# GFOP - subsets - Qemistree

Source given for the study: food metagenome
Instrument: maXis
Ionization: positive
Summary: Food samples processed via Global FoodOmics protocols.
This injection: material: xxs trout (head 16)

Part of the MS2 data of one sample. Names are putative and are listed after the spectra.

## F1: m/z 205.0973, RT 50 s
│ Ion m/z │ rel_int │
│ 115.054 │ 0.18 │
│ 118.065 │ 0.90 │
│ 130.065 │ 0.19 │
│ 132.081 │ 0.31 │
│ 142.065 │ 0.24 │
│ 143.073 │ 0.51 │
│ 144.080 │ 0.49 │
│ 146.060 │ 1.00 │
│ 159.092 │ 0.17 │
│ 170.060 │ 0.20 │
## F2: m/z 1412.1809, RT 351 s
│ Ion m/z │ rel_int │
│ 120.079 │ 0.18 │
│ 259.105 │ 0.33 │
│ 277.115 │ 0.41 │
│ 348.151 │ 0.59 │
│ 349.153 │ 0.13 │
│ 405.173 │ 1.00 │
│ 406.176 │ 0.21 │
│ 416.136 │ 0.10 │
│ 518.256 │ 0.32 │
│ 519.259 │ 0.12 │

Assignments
F1 (205.0973): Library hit: Tryptophan; C11H12N2O2; [M+H]+; NC(Cc1c[nH]c2ccccc12)C(=O)O.
Peak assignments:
170.060: C11H8NO+ (H2O + NH3 lost)
159.092: C10H11N2+ tryptophan immonium
146.060: C9H8NO+ (C2H5NO lost)
144.080: C10H10N+ (CH3NO2 lost)
142.065: C10H8N+ (CH5NO2 lost)
132.081: C9H10N+ (*Cc1c[nH]c2ccccc12)
130.065: C9H8N+ indolylmethyl (quinolinium)
118.065: C8H8N+ (*c1c[nH]c2ccccc12)
115.054: C9H7+ (C2H6N2O2 lost)
F2 (1412.1809): Unassigned.
